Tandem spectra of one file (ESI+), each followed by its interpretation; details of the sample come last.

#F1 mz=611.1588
303.0480=999 "C15H11O7+"
304.0549=277
592.3810=179
183.1485=53
177.1124=51 "C8H17O4+"
368.1967=48
593.3834=47
133.0838=47 "C6H13O3+"
295.1542=45 "C16H23O5+"
430.3354=45
453.2747=43
269.1190=43
211.1402=41
127.0376=40
Call: Ion formula C27H31O16+; adduct and structure open. Estimated probability 0.99. RT 243 s.

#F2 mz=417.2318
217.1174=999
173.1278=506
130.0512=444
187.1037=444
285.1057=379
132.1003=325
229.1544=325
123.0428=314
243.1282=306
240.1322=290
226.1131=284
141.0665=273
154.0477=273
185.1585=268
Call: No confident match or formula. RT 108 s.

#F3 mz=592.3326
219.1483=999 "C13H19N2O+"
120.0807=735 "C8H10N+"
362.1694=729
187.1062=444 "C8H15N2O3+"
247.1425=364 "C14H19N2O2+"
576.3871=313
215.1005=300 "C9H15N2O4+"
363.1722=167
220.1509=145
248.1435=102
577.3914=82
433.2483=70
461.2410=69
121.0829=69
Call: Likely formula C29H45N5O8 ([M+H]+, ion C29H46N5O8+). Estimated probability 0.94. RT 270 s.
Possible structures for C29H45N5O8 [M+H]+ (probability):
CCC(C)C(NC(=O)C(NC(=O)C(Cc1ccccc1)NC(=O)C(NC(=O)C(N)CC(=O)O)C(C)C)C(C)C)C(=O)O (in silico): 0.05
CC(C)CC(NC(=O)C(NC(=O)C(Cc1ccccc1)NC(=O)C(NC(=O)C(N)CC(=O)O)C(C)C)C(C)C)C(=O)O (in silico): 0.05
not listed: 0.90

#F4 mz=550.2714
200.1378=999 "C9H18N3O2+"
228.1331=549 "C10H18N3O3+"
126.0539=396 "C6H8NO2+"
204.0852=294
155.1153=222
313.1399=200
183.1123=195 "C9H15N2O2+"
233.1539=167 "C15H21O2+"
329.1782=147
229.1351=126
311.1670=116
271.1280=110 "C12H19N2O5+"
138.0545=107 "C7H8NO2+"
201.1419=105
Call: Likely formula C22H39N5O11 ([M+H]+, ion C22H40N5O11+). Estimated probability 0.94. RT 40 s.
Possible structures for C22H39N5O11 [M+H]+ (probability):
CC(=O)NC1C(OC(C)C(NC(=O)C(CC(C)C)NC(=O)C(N)CC(N)=O)C(=O)O)OC(CO)C(O)C1O (in silico): 0.07
CC(=O)NC1C(NC(=O)CC(N)C(=O)NC(CC(C)C)C(=O)NC(C(=O)O)C(C)O)OC(CO)C(O)C1O (in silico): 0.07
CCC(C)C(NC(=O)C(N)CC(N)=O)C(=O)NC(C(=O)O)C(C)OC1OC(CO)C(O)C(O)C1NC(C)=O (in silico): 0.03
not listed: 0.83

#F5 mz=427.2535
217.1163=999 "C9H17N2O4+"
314.1677=749 "C14H24N3O5+"
183.1460=409
215.1378=180 "C10H19N2O3+"
211.1418=161 "C11H19N2O2+"
218.1183=145
120.0792=112 "C8H10N+"
314.2342=99 "C17H32NO4+"
184.1486=88
427.2551=85 "precursor"
197.1241=83 "C5H17N4O4+"
315.1725=79
98.0613=76 "C5H8NO+"
187.1021=74
Call: Likely formula C20H34N4O6 ([M+H]+, ion C20H35N4O6+). Class: Polypeptides. Estimated probability 0.94. RT 88 s.
Possible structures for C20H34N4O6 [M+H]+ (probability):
CCC(C)C(N)C(=O)N1CCCC1C(=O)N1CCCC1C(=O)NC(C(=O)O)C(C)O (in silico): 0.10
CC(C)CC(N)C(=O)N1CCCC1C(=O)N1CCCC1C(=O)NC(C(=O)O)C(C)O (in silico): 0.06
not listed: 0.84

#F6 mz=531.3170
222.1111=999 "C12H16NO3+"
293.1855=869
531.3174=350 "precursor"
294.1877=248
223.1145=208
213.0908=171 "C14H13O2+"
165.0530=159 "C9H9O3+"
185.0958=141 "C13H13O+"
399.1498=138
309.1568=129
486.2528=121 "C26H36N3O6+ loss of C2H7N"
283.1325=104 "C18H19O3+"
298.0738=103
159.0730=98
Call: [M+H]+ of C28H42N4O6: Kukoamine A, O=C(CCc1ccc(O)c(O)c1)NCCCNCCCCNCCCNC(=O)CCc1ccc(O)c(O)c1, or an isomer much like it. Estimated probability 0.93. RT 134 s.
Possible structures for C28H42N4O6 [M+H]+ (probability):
Kukoamine A, O=C(CCc1ccc(O)c(O)c1)NCCCNCCCCNCCCNC(=O)CCc1ccc(O)c(O)c1: 0.48
Kukoamine B, NCCCN(CCCCNCCCNC(=O)CCc1ccc(O)c(O)c1)C(=O)CCc1ccc(O)c(O)c1: 0.32
COc1ccc(OC)c(C(=O)NCCCNCCCCNCCCNC(=O)c2cc(OC)ccc2OC)c1: 0.06
Kukoamine C, NCCCN(CCCCN(CCCN)C(=O)CCc1ccc(O)c(O)c1)C(=O)CCc1ccc(O)c(O)c1: 0.06
not listed: 0.08

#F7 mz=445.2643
187.1064=999 "C8H15N2O3+"
215.1009=325 "C9H15N2O4+"
177.0539=187 "C10H9O3+"
142.0847=162 "C7H12NO2+"
231.1690=131 "C11H23N2O3+"
188.1083=95
169.0948=93 "C8H13N2O2+"
127.0856=76 "C6H11N2O+"
145.0260=70
215.1393=65 "C10H19N2O3+"
232.1728=50
118.0849=48 "C5H12NO2+"
186.1208=47
185.1618=46
Call: Likely formula C20H36N4O7 ([M+H]+, ion C20H37N4O7+). Estimated probability 0.94. RT 209 s.
Possible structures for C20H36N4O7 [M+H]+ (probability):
CC(C)CC(NC(=O)C(NC(=O)C(N)CC(=O)O)C(C)C)C(=O)NC(C(=O)O)C(C)C (in silico): 0.16
CCC(C)C(NC(=O)C(NC(=O)C(N)CC(=O)O)C(C)C)C(=O)NC(C(=O)O)C(C)C (in silico): 0.05
not listed: 0.79

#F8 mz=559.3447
297.1537=999
315.1635=885
287.1710=601
269.1588=573
400.2552=498
228.1328=465 "C10H18N3O3+"
171.1123=430 "C8H15N2O2+"
173.1273=404 "C8H17N2O2+"
410.2356=389 "C19H32N5O5+"
382.2464=328
202.0814=299 "C7H12N3O4+"
240.1331=285 "C11H18N3O3+"
215.1378=261 "C10H19N2O3+"
316.1691=250
Call: Likely formula C25H46N6O8 ([M+H]+, ion C25H47N6O8+). Estimated probability 0.93. RT 244 s.

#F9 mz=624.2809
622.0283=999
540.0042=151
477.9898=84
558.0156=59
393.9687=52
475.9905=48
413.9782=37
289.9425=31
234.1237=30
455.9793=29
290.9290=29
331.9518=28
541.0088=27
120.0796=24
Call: No annotation. RT 258 s.

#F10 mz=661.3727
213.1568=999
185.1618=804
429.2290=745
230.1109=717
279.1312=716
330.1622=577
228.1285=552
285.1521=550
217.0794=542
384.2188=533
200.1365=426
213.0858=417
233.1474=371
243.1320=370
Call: Unassigned. RT 216 s.

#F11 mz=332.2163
173.1269=999 "C8H17N2O2+"
128.1062=140 "C7H14NO+"
174.1306=108
132.1006=96 "C6H14NO2+"
201.1228=63 "C9H17N2O3+"
245.1844=49 "C12H25N2O3+ loss of C3H5NO2"
136.0719=33
175.0861=31
112.1139=28
288.1544=26
105.0653=25
158.0639=25
245.1002=23
181.0923=23
Call: Likely formula C15H29N3O5 ([M+H]+, ion C15H30N3O5+). Estimated probability 0.94. RT 203 s.

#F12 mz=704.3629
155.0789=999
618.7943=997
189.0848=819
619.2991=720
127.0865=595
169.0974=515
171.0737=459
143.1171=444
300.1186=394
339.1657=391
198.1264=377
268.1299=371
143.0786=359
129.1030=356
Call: Unassigned. RT 157 s.

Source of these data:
The study covers: Homo sapiens, Rattus norvegicus
Acquired on: maXis
Preparation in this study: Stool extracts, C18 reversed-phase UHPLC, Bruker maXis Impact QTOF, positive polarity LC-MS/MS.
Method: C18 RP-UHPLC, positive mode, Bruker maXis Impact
Material: stool
Data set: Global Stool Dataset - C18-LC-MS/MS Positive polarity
